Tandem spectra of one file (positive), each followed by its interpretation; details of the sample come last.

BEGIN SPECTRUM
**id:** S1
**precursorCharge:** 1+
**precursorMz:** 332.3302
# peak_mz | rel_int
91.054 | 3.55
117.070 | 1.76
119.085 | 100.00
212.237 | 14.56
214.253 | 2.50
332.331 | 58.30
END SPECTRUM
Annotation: The ion is C23H42N+. Likely class: Benzene and substituted derivatives. tR 327 s.
Peak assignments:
  119.085 C9H11+
  212.237 C14H30N+
  332.331 C23H42N+ precursor

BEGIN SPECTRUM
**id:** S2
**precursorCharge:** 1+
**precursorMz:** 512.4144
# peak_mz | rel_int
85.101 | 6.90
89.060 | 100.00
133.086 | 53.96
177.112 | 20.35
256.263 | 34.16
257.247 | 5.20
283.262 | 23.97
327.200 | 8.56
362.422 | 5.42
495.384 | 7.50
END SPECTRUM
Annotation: The ion is C26H58NO8+. Likely class: Organooxygen compounds. tR 348 s.
Peak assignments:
  85.101 C6H13+
  89.060 C4H9O2+
  133.086 C6H13O3+
  177.112 C8H17O4+
  256.263 C16H34NO+
  257.247 C16H33O2+
  327.200 C14H31O8+

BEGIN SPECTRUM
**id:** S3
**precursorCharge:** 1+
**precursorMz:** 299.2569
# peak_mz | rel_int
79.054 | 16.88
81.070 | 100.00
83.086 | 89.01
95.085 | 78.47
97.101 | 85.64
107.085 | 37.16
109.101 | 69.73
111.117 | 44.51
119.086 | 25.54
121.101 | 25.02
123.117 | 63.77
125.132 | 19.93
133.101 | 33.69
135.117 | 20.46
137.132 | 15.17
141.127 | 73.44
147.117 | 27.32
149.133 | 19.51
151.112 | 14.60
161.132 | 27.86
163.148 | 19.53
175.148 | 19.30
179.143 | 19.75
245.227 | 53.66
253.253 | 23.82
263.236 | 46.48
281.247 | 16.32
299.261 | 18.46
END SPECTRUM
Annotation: The ion is C18H35O3+. tR 349 s.
Peak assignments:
  79.054 C6H7+
  81.070 C6H9+
  83.086 C6H11+
  95.085 C7H11+
  97.101 C7H13+
  107.085 C8H11+
  109.101 C8H13+
  111.117 C8H15+
  119.086 C9H11+
  121.101 C9H13+
  123.117 C9H15+
  125.132 C9H17+
  133.101 C10H13+
  135.117 C10H15+
  137.132 C10H17+
  141.127 C9H17O+
  147.117 C11H15+
  149.133 C11H17+
  151.112 C10H15O+
  161.132 C12H17+
  163.148 C12H19+
  245.227 C18H29+ loss of 3 H2O
  253.253 C17H33O+ loss of CH2O2
  263.236 C18H31O+ loss of 2 H2O
  281.247 C18H33O2+ loss of H2O
  299.261 C18H35O3+ precursor

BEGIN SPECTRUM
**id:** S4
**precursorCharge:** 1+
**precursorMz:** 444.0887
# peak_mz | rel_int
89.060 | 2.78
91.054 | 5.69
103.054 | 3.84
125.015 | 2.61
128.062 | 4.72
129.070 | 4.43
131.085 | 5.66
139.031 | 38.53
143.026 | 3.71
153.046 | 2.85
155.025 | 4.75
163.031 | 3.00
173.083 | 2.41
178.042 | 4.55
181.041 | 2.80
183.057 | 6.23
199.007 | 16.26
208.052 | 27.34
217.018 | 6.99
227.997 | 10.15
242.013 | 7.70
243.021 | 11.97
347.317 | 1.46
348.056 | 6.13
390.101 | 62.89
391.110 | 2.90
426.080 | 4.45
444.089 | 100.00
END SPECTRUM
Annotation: Level 4: C15H13ClF3N9O2 | [M+H]+. tR 355 s.
Peak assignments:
  91.054 C7H7+
  103.054 C8H7+
  128.062 C5H7FN3+
  217.018 C8H7ClFN2O2+
  227.997 C8H4ClFN3O2+
  242.013 C9H6ClFN3O2+
  390.101 C15H11F3N9O+ loss of H3ClO
  426.080 C15H12ClF3N9O+ loss of H2O
  444.089 C15H14ClF3N9O2+ precursor

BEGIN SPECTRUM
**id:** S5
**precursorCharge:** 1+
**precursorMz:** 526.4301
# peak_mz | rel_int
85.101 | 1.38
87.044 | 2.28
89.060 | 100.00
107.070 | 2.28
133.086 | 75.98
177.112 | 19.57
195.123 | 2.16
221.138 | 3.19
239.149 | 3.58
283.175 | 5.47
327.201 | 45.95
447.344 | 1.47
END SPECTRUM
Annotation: Ion C27H60NO8+, likely [M+NH4]+ of C27H56O8; structure open. Likely class: Organooxygen compounds. tR 359 s.
Structure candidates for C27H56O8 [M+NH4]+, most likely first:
  CCCCCCCCCCCCCOCCOCCOCCOCCOCCOCCOCCO 0.19
  CCCCCCCCCCCC(C)OCCOCCOCCOCCOCCOCCOCCO (in silico) 0.10
  not listed 0.71
Peak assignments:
  283.175 C12H27O7+
  327.201 C14H31O8+

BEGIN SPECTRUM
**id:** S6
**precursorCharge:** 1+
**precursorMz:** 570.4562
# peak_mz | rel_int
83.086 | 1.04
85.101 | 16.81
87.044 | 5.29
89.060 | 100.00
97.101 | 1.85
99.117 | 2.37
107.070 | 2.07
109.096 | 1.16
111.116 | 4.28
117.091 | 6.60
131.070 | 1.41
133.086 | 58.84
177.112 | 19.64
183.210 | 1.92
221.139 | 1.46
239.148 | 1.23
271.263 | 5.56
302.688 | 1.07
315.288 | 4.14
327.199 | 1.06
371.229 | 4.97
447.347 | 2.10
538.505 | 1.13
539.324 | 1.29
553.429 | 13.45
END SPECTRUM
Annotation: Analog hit: Polidocanol | CCCCCCCCCCCCOCCOCCOCCOCCOCCOCCOCCOCCOCCO | [M+NH4]+ | delta -30.0106 | -CH2O. Ion C29H64NO9+, neutral C29H60O9. The scaffold is a hypothesis. tR 363 s.
Peak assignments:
  83.086 C6H11+
  85.101 C6H13+
  87.044 C4H7O2+
  89.060 C4H9O2+
  97.101 C7H13+
  99.117 C7H15+
  107.070 C4H11O3+
  111.116 C8H15+
  117.091 C6H13O2+
  131.070 C6H11O3+
  133.086 C6H13O3+
  177.112 C8H17O4+
  183.210 C13H27+
  239.148 C10H23O6+
  271.263 C17H35O2+
  553.429 C29H61O9+ loss of NH3

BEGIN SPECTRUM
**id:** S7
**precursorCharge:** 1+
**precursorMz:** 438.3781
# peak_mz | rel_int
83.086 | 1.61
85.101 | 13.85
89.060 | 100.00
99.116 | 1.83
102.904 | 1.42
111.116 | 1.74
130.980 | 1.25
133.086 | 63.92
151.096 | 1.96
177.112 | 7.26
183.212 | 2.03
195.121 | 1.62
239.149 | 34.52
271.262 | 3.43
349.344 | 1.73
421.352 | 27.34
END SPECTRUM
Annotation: Ion C23H52NO6+, likely [M+NH4]+ of C23H48O6; structure open. Likely class: Organooxygen compounds. tR 368 s.
Structure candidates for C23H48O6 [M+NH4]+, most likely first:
  2-[2-[2-[2-(2-tridecoxyethoxy)ethoxy]ethoxy]ethoxy]ethanol, CCCCCCCCCCCCCOCCOCCOCCOCCOCCO 0.30
  not listed 0.70
Peak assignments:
  85.101 C6H13+
  239.149 C10H23O6+
  421.352 C23H49O6+ loss of NH3

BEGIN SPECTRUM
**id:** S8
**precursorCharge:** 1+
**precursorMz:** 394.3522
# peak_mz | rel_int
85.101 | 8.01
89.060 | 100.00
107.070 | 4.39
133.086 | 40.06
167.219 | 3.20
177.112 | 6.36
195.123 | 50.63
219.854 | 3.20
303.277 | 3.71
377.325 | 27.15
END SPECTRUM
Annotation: Ion C21H48NO5+, likely [M+NH4]+ of C21H44O5; structure open. Likely class: Organooxygen compounds. tR 369 s.
Structure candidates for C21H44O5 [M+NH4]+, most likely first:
  2-[2-[2-(2-tridecoxyethoxy)ethoxy]ethoxy]ethanol, CCCCCCCCCCCCCOCCOCCOCCOCCO 0.13
  2-[2-[2-(2-tridecan-7-yloxyethoxy)ethoxy]ethoxy]ethanol, CCCCCCC(CCCCCC)OCCOCCOCCOCCO 0.06
  CCCCCCCCCCCC(C)OCCOCCOCCOCCO (in silico) 0.04
  not listed 0.77
Peak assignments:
  85.101 C6H13+
  107.070 C4H11O3+
  195.123 C8H19O5+
  377.325 C21H45O5+ loss of NH3

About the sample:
Organism or sample type: Homo sapiens
MS platform: Q Exactive
Run details: material: tooth powder; clinical group: no disease reported; extract: methanol-water (1:1); method: C18 reverse phase, ESI positive, Q Exactive
Dataset: phase2 1000 teeth
Keywords: Teeth, Stains
